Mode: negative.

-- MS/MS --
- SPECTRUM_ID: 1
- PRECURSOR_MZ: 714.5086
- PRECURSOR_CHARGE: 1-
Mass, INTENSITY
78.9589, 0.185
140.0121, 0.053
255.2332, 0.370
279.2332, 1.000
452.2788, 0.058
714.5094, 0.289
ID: Fragments are those of a phosphatidylethanolamine. Mass fits PE 16:0_18:2, C39H74NO8P, as [M-H]-.
Assigned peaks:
  78.9589 O3P-
  140.0121 C2H7NO4P-
  255.2332 C16H31O2-
  279.2332 C18H31O2-
  452.2788 C21H43NO7P-
  714.5094 C39H73NO8P- (precursor)

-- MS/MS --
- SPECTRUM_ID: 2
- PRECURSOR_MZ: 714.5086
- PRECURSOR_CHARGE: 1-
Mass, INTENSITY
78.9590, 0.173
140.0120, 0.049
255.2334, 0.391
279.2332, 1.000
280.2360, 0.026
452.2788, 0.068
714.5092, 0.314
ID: Lipid: PE 16:0_18:2 (C39H74NO8P, [M-H]-).
Assigned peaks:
  78.9590 O3P-
  140.0120 C2H7NO4P-
  255.2334 C16H31O2-
  279.2332 C18H31O2-
  452.2788 C21H43NO7P-
  714.5092 C39H73NO8P- (precursor)

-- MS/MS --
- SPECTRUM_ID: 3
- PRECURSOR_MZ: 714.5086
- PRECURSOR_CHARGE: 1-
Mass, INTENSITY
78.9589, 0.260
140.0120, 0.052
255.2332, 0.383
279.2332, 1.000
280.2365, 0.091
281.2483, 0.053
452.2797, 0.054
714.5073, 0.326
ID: phosphatidylethanolamine; PE 16:0_18:2; C39H74NO8P; [M-H]-.
Assigned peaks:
  78.9589 O3P-
  140.0120 C2H7NO4P-
  255.2332 C16H31O2-
  279.2332 C18H31O2-
  281.2483 C18H33O2-
  452.2797 C21H43NO7P-
  714.5073 C39H73NO8P- (precursor)

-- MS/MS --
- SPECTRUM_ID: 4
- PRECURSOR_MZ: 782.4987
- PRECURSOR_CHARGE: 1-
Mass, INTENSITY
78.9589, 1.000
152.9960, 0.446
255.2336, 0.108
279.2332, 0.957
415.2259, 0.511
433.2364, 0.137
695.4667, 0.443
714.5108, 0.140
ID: PS 18:2_18:2, C42H74NO10P, [M-H]-; phosphatidylserine by its class-specific fragments.
Assigned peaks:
  78.9589 O3P-
  152.9960 C3H6O5P-
  255.2336 C16H31O2-
  279.2332 C18H31O2-
  415.2259 C21H36O6P-
  433.2364 C21H38O7P-
  695.4667 C39H68O8P- loss of C3H5NO2

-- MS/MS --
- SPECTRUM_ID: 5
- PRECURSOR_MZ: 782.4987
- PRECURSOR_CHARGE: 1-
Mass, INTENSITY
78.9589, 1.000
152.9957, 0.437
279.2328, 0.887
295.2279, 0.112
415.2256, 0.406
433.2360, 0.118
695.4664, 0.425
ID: [M-H]- of PS 18:2_18:2, C42H74NO10P (rule-based lipid annotation).
Assigned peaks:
  78.9589 O3P-
  152.9957 C3H6O5P-
  279.2328 C18H31O2-
  295.2279 C18H31O3-
  415.2256 C21H36O6P-
  433.2360 C21H38O7P-
  695.4664 C39H68O8P- loss of C3H5NO2

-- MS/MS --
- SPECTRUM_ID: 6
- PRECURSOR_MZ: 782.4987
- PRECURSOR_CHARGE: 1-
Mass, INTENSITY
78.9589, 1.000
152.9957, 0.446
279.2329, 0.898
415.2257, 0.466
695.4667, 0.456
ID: Level 3: PS 18:2_18:2 | C42H74NO10P | [M-H]-.
Assigned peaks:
  78.9589 O3P-
  152.9957 C3H6O5P-
  279.2329 C18H31O2-
  415.2257 C21H36O6P-
  695.4667 C39H68O8P- loss of C3H5NO2

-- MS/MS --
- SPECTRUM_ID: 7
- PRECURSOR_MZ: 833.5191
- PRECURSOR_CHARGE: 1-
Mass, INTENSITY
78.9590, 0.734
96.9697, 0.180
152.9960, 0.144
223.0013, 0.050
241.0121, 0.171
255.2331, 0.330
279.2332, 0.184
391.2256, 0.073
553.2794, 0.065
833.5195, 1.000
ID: Lipid: PI 16:0_18:2 (C43H79O13P, [M-H]-).
Assigned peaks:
  78.9590 O3P-
  96.9697 H2O4P-
  152.9960 C3H6O5P-
  223.0013 C6H8O7P-
  241.0121 C6H10O8P-
  255.2331 C16H31O2-
  279.2332 C18H31O2-
  391.2256 C19H36O6P-
  553.2794 C25H46O11P-
  833.5195 C43H78O13P- (precursor)

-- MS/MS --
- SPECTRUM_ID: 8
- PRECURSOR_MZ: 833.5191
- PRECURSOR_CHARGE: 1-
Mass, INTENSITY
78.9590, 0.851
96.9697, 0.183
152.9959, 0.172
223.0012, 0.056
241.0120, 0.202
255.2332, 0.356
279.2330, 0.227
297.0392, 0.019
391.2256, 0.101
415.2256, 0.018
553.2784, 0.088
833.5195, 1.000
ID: [M-H]- of PI 16:0_18:2, C43H79O13P (rule-based lipid annotation). Double-bond positions are not determined.
Assigned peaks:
  78.9590 O3P-
  96.9697 H2O4P-
  152.9959 C3H6O5P-
  223.0012 C6H8O7P-
  241.0120 C6H10O8P-
  255.2332 C16H31O2-
  279.2330 C18H31O2-
  391.2256 C19H36O6P-
  553.2784 C25H46O11P-
  833.5195 C43H78O13P- (precursor)
